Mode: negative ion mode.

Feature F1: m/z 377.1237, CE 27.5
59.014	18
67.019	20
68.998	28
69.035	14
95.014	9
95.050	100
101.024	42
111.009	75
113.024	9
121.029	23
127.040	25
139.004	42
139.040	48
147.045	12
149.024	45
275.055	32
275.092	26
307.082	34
Ion C19H21O8-, likely [M-H]- of C19H22O8; structure open.
Structure candidates for C19H22O8 [M-H]-, most likely first: 0.16 Oleuropein aglycone, CC=C1C(O)OC=C(C(=O)OC)C1CC(=O)OCCc1ccc(O)c(O)c1 | 0.04 2-(3,4-Dihydroxyphenylethyl)-6-epi-elenaiate, COC(=O)C1=COC(C)C(C=O)C1CC(=O)OCCc1ccc(O)c(O)c1 | 0.03 CC=C(C=O)C(CC(=O)OCCc1ccc(O)c(O)c1)C(C=O)C(=O)OC | 0.77 not listed
Assigned peaks: 59.014 C2H3O2- | 67.019 C4H3O- | 68.998 C3HO2- | 69.035 C4H5O- | 95.014 C5H3O2- | 95.050 C6H7O- | 101.024 C4H5O3- | 111.009 C5H3O3- | 113.024 C5H5O3- | 121.029 C7H5O2- | 127.040 C6H7O3- | 139.040 C7H7O3- | 147.045 C9H7O2- | 149.024 C8H5O3- | 307.082 C15H15O7- (loss of C4H6O)

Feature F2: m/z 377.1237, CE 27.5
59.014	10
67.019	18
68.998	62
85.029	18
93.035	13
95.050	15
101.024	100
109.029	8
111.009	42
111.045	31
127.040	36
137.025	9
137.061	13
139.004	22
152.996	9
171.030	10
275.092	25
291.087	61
Ion C19H21O8-, likely [M-H]- of C19H22O8; structure open.
Assigned peaks: 59.014 C2H3O2- | 67.019 C4H3O- | 68.998 C3HO2- | 85.029 C4H5O2- | 93.035 C6H5O- | 95.050 C6H7O- | 101.024 C4H5O3- | 109.029 C6H5O2- | 111.009 C5H3O3- | 111.045 C6H7O2- | 127.040 C6H7O3- | 137.025 C7H5O3- | 137.061 C8H9O2- | 171.030 C7H7O5-

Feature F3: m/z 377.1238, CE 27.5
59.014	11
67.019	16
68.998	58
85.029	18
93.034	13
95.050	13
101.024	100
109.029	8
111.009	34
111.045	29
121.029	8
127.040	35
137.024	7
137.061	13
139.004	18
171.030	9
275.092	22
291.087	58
Ion C19H21O8-, likely [M-H]- of C19H22O8; structure open.
Assigned peaks: 59.014 C2H3O2- | 67.019 C4H3O- | 68.998 C3HO2- | 85.029 C4H5O2- | 93.034 C6H5O- | 95.050 C6H7O- | 101.024 C4H5O3- | 109.029 C6H5O2- | 111.009 C5H3O3- | 111.045 C6H7O2- | 121.029 C7H5O2- | 127.040 C6H7O3- | 137.024 C7H5O3- | 137.061 C8H9O2- | 171.030 C7H7O5-

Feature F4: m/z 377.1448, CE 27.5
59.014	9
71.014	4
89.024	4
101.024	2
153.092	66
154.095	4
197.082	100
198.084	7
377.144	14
Ion C16H25O10-, likely [M-H]- of C16H26O10; structure open.
Assigned peaks: 59.014 C2H3O2- | 153.092 C9H13O2- | 197.082 C10H13O4- (loss of C6H12O6) | 377.144 C16H25O10- (precursor)

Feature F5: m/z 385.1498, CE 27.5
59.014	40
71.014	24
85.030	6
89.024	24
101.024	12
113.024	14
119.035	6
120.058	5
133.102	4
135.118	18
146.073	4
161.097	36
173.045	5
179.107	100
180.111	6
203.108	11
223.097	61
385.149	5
Ion C18H25O9-, likely [M-H]- of C18H26O9; structure open.
Assigned peaks: 59.014 C2H3O2- | 71.014 C3H3O2- | 85.030 C4H5O2- | 89.024 C3H5O3- | 101.024 C4H5O3- | 113.024 C5H5O3- | 119.035 C4H7O4- | 133.102 C10H13- | 135.118 C10H15- | 161.097 C11H13O- | 173.045 C7H9O5- | 179.107 C11H15O2- | 203.108 C13H15O2- (loss of C5H10O7) | 223.097 C12H15O4- (loss of C6H10O5) | 385.149 C18H25O9- (precursor)

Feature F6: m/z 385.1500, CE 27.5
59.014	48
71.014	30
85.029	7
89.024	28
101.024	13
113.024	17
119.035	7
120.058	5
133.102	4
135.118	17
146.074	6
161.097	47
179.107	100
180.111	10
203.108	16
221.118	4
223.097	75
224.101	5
Ion C18H25O9-, likely [M-H]- of C18H26O9; structure open.
Assigned peaks: 59.014 C2H3O2- | 71.014 C3H3O2- | 85.029 C4H5O2- | 89.024 C3H5O3- | 101.024 C4H5O3- | 113.024 C5H5O3- | 119.035 C4H7O4- | 133.102 C10H13- | 135.118 C10H15- | 161.097 C11H13O- | 179.107 C11H15O2- | 203.108 C13H15O2- (loss of C5H10O7) | 221.118 C13H17O3- (loss of C5H8O6) | 223.097 C12H15O4- (loss of C6H10O5)

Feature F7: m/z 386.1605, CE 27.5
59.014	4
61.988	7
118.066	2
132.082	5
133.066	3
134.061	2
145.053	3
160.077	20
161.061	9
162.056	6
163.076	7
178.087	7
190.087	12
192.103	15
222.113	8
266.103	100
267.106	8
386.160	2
Not annotated.

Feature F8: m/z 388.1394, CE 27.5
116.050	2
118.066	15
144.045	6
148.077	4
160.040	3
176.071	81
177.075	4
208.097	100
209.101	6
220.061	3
Unknown.

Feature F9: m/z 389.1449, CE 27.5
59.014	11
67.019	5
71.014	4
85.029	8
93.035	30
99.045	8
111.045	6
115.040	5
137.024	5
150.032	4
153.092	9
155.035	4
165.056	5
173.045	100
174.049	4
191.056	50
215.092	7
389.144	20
Ion C17H25O10-, likely [M-H]- of C17H26O10; structure open.
Assigned peaks: 59.014 C2H3O2- | 67.019 C4H3O- | 85.029 C4H5O2- | 93.035 C6H5O- | 99.045 C5H7O2- | 111.045 C6H7O2- | 115.040 C5H7O3- | 137.024 C7H5O3- | 153.092 C9H13O2- | 165.056 C9H9O3- | 173.045 C7H9O5- | 191.056 C7H11O6- (loss of C10H14O4) | 215.092 C10H15O5- (loss of C7H10O5) | 389.144 C17H25O10- (precursor)

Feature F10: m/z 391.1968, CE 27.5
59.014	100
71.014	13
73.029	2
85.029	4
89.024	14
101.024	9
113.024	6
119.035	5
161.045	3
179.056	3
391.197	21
Composition C18H31O9-; not identified further. Class: Fatty Acyls.
Assigned peaks: 59.014 C2H3O2- | 71.014 C3H3O2- | 89.024 C3H5O3- | 101.024 C4H5O3- | 113.024 C5H5O3- | 119.035 C4H7O4- | 391.197 C18H31O9- (precursor)

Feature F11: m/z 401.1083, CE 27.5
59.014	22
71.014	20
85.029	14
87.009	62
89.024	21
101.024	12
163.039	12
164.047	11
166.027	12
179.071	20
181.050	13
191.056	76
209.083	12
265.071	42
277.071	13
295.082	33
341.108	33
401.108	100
Composition C17H21O11-; not identified further.
Assigned peaks: 59.014 C2H3O2- | 71.014 C3H3O2- | 85.029 C4H5O2- | 87.009 C3H3O3- | 89.024 C3H5O3- | 101.024 C4H5O3- | 164.047 C9H8O3-• | 166.027 C8H6O4-• | 179.071 C10H11O3- | 181.050 C9H9O4- | 191.056 C7H11O6- | 209.083 C11H13O4- (loss of C6H8O7) | 401.108 C17H21O11- (precursor)

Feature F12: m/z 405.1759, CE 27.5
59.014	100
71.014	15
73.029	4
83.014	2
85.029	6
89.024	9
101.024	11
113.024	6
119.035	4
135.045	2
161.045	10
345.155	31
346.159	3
Composition C18H29O10-; not identified further.
Assigned peaks: 59.014 C2H3O2- | 71.014 C3H3O2- | 85.029 C4H5O2- | 89.024 C3H5O3- | 101.024 C4H5O3- | 113.024 C5H5O3- | 119.035 C4H7O4- | 161.045 C6H9O5-

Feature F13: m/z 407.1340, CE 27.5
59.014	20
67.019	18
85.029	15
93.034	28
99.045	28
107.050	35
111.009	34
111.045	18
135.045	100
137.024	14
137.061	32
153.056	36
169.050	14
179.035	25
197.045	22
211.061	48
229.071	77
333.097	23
Composition C20H23O9-; not identified further.
Assigned peaks: 59.014 C2H3O2- | 67.019 C4H3O- | 85.029 C4H5O2- | 93.034 C6H5O- | 99.045 C5H7O2- | 107.050 C7H7O- | 111.009 C5H3O3- | 111.045 C6H7O2- | 135.045 C8H7O2- | 137.024 C7H5O3- | 137.061 C8H9O2- | 153.056 C8H9O3- | 169.050 C8H9O4- | 179.035 C9H7O4- | 197.045 C9H9O5-

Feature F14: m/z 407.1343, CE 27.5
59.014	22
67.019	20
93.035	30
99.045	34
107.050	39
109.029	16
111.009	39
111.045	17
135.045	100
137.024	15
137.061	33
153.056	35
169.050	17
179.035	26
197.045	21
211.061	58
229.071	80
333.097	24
Composition C20H23O9-; not identified further.
Assigned peaks: 59.014 C2H3O2- | 67.019 C4H3O- | 93.035 C6H5O- | 99.045 C5H7O2- | 107.050 C7H7O- | 109.029 C6H5O2- | 111.009 C5H3O3- | 111.045 C6H7O2- | 135.045 C8H7O2- | 137.024 C7H5O3- | 137.061 C8H9O2- | 153.056 C8H9O3- | 169.050 C8H9O4- | 179.035 C9H7O4- | 197.045 C9H9O5- | 211.061 C10H11O5- (loss of C10H12O4)

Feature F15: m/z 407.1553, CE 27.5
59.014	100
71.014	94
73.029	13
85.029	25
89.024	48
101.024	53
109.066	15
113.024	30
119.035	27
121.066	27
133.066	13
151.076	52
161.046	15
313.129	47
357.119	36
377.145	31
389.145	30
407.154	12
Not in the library, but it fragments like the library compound (CC1=C(COC2OC(CO)C(O)C(O)C2O)C(C(CO)C(=O)O)CC1) offset by +46.0055 = +CH2O2. Likely C17H28O11, observed as [M-H]-. Treat the relationship as a lead only.
Assigned peaks: 59.014 C2H3O2- | 71.014 C3H3O2- | 73.029 C3H5O2- | 85.029 C4H5O2- | 89.024 C3H5O3- | 101.024 C4H5O3- | 113.024 C5H5O3- | 119.035 C4H7O4- | 161.046 C6H9O5- | 389.145 C17H25O10- (loss of H2O) | 407.154 C17H27O11- (precursor)

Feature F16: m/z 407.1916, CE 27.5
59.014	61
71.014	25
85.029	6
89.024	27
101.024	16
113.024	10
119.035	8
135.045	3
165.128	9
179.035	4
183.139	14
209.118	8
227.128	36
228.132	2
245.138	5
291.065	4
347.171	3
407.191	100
Ion C18H31O10-, likely [M-H]- of C18H32O10; structure open. Class: Fatty Acyls.
Structure candidates for C18H32O10 [M-H]-, most likely first: 0.13 O=C(O)CCCCCCCC(CCC(=O)O)OC1OC(CO)C(O)C(O)C1O (in silico) | 0.87 not listed
Assigned peaks: 59.014 C2H3O2- | 71.014 C3H3O2- | 85.029 C4H5O2- | 89.024 C3H5O3- | 101.024 C4H5O3- | 113.024 C5H5O3- | 119.035 C4H7O4- | 135.045 C8H7O2- | 165.128 C11H17O- | 179.035 C9H7O4- | 183.139 C11H19O2- | 209.118 C12H17O3- (loss of C6H14O7) | 227.128 C12H19O4- (loss of C6H12O6) | 347.171 C16H27O8- (loss of C2H4O2) | 407.191 C18H31O10- (precursor)

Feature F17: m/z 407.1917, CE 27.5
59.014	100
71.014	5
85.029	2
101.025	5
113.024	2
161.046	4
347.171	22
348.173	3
Composition C18H31O10-; not identified further.
Assigned peaks: 59.014 C2H3O2- | 71.014 C3H3O2- | 101.025 C4H5O3-

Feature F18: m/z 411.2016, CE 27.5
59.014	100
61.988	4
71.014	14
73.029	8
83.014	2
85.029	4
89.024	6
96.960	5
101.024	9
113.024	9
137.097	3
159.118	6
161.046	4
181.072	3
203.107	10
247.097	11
Ion C21H31O8-, likely [M-H]- of C21H32O8; structure open.
Structure candidates for C21H32O8 [M-H]-, most likely first: 0.29 CC(=O)OCC1OC(OC(C)C=CC2C(C)=CC(=O)CC2(C)C)C(O)C(O)C1O | 0.03 CC(=O)OC1C(OC(C)C=CC2C(C)=CC(=O)CC2(C)C)OC(CO)C(O)C1O (in silico) | 0.68 not listed
Assigned peaks: 59.014 C2H3O2- | 71.014 C3H3O2- | 73.029 C3H5O2- | 85.029 C4H5O2- | 89.024 C3H5O3- | 101.024 C4H5O3- | 113.024 C5H5O3- | 159.118 C12H15- | 203.107 C13H15O2-

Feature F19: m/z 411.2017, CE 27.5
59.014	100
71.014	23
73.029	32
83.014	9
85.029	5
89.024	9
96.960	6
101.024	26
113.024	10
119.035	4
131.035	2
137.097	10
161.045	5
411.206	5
Ion C21H31O8-, likely [M-H]- of C21H32O8; structure open.
Structure candidates for C21H32O8 [M-H]-, most likely first: 0.29 CC(=O)OCC1OC(OC(C)C=CC2C(C)=CC(=O)CC2(C)C)C(O)C(O)C1O | 0.03 CC(=O)OC1C(OC(C)C=CC2C(C)=CC(=O)CC2(C)C)OC(CO)C(O)C1O (in silico) | 0.68 not listed
Assigned peaks: 59.014 C2H3O2- | 71.014 C3H3O2- | 73.029 C3H5O2- | 83.014 C4H3O2- | 85.029 C4H5O2- | 89.024 C3H5O3- | 101.024 C4H5O3- | 113.024 C5H5O3- | 137.097 C9H13O- | 161.045 C6H9O5- | 411.206 C21H31O8- (precursor)

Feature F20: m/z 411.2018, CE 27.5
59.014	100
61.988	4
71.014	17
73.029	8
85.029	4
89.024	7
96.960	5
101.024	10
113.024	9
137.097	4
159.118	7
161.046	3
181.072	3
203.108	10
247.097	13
Ion C21H31O8-, likely [M-H]- of C21H32O8; structure open.
Structure candidates for C21H32O8 [M-H]-, most likely first: 0.29 CC(=O)OCC1OC(OC(C)C=CC2C(C)=CC(=O)CC2(C)C)C(O)C(O)C1O | 0.03 CC(=O)OC1C(OC(C)C=CC2C(C)=CC(=O)CC2(C)C)OC(CO)C(O)C1O (in silico) | 0.68 not listed
Assigned peaks: 59.014 C2H3O2- | 71.014 C3H3O2- | 73.029 C3H5O2- | 89.024 C3H5O3- | 101.024 C4H5O3- | 113.024 C5H5O3- | 159.118 C12H15- | 203.108 C13H15O2- | 247.097 C14H15O4- (loss of C7H16O4)

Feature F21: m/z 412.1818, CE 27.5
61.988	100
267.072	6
Not annotated.

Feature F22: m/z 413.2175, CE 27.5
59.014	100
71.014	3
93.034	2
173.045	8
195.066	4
Ion C21H33O8-, likely [M-H]- of C21H34O8; structure open.
Structure candidates for C21H34O8 [M-H]-, most likely first: 0.10 CC(=O)OC1C(OC(C)CCC2C(C)=CC(=O)CC2(C)C)OC(CO)C(O)C1O (in silico) | 0.90 not listed
Assigned peaks: 59.014 C2H3O2- | 173.045 C7H9O5-

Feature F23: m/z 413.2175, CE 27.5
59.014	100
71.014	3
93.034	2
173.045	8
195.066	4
Ion C21H33O8-, likely [M-H]- of C21H34O8; structure open.
Structure candidates for C21H34O8 [M-H]-, most likely first: 0.10 CC(=O)OC1C(OC(C)CCC2C(C)=CC(=O)CC2(C)C)OC(CO)C(O)C1O (in silico) | 0.90 not listed
Assigned peaks: 59.014 C2H3O2- | 173.045 C7H9O5-

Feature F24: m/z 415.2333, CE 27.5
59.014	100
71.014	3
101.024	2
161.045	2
Ion C21H35O8-, likely [M-H]- of C21H36O8; structure open.
Assigned peaks: 59.014 C2H3O2-

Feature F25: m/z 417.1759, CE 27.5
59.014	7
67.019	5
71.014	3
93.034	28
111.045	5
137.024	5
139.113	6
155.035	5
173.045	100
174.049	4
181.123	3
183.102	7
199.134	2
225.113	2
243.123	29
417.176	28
Composition C19H29O10-; not identified further.
Assigned peaks: 59.014 C2H3O2- | 67.019 C4H3O- | 93.034 C6H5O- | 111.045 C6H7O2- | 137.024 C7H5O3- | 139.113 C9H15O- | 155.035 C7H7O4- | 173.045 C7H9O5- | 183.102 C10H15O3- | 417.176 C19H29O10- (precursor)

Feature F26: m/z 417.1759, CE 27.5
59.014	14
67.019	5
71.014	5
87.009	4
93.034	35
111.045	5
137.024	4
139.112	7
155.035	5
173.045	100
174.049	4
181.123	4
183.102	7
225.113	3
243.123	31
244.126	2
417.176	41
Composition C19H29O10-; not identified further.
Assigned peaks: 59.014 C2H3O2- | 67.019 C4H3O- | 71.014 C3H3O2- | 93.034 C6H5O- | 111.045 C6H7O2- | 137.024 C7H5O3- | 139.112 C9H15O- | 155.035 C7H7O4- | 173.045 C7H9O5- | 181.123 C11H17O2- | 183.102 C10H15O3- | 417.176 C19H29O10- (precursor)

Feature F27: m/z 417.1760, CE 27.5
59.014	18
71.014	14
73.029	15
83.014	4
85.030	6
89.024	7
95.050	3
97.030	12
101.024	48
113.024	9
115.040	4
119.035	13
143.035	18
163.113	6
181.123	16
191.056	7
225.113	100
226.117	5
Ion C19H29O10-, likely [M-H]- of C19H30O10; structure open.
Assigned peaks: 59.014 C2H3O2- | 71.014 C3H3O2- | 73.029 C3H5O2- | 85.030 C4H5O2- | 89.024 C3H5O3- | 97.030 C5H5O2- | 101.024 C4H5O3- | 113.024 C5H5O3- | 119.035 C4H7O4- | 143.035 C6H7O4- | 163.113 C11H15O- | 181.123 C11H17O2- | 191.056 C7H11O6- | 225.113 C12H17O4- (loss of C7H12O6)

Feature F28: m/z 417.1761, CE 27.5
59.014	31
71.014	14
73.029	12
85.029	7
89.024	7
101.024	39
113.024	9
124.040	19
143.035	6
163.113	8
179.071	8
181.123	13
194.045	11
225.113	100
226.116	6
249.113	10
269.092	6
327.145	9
Ion C19H29O10-, likely [M-H]- of C19H30O10; structure open.
Assigned peaks: 59.014 C2H3O2- | 71.014 C3H3O2- | 73.029 C3H5O2- | 85.029 C4H5O2- | 89.024 C3H5O3- | 101.024 C4H5O3- | 113.024 C5H5O3- | 143.035 C6H7O4- | 163.113 C11H15O- | 179.071 C10H11O3- | 181.123 C11H17O2- | 225.113 C12H17O4- (loss of C7H12O6) | 249.113 C14H17O4- (loss of C5H12O6) | 327.145 C16H23O7- (loss of C3H6O3)

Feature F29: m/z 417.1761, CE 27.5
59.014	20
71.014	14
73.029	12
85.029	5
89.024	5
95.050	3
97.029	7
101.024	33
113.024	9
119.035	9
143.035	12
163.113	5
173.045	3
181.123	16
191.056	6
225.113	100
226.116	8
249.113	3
Ion C19H29O10-, likely [M-H]- of C19H30O10; structure open.
Assigned peaks: 59.014 C2H3O2- | 71.014 C3H3O2- | 73.029 C3H5O2- | 85.029 C4H5O2- | 89.024 C3H5O3- | 97.029 C5H5O2- | 101.024 C4H5O3- | 113.024 C5H5O3- | 119.035 C4H7O4- | 143.035 C6H7O4- | 163.113 C11H15O- | 181.123 C11H17O2- | 225.113 C12H17O4- (loss of C7H12O6)

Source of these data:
Organism listed for the study: Osmanthus fragrans
Acquired on: Q Exactive
Project: Reference metabolome of Osmanthus fragrans, several tissues, redundant spectra removed
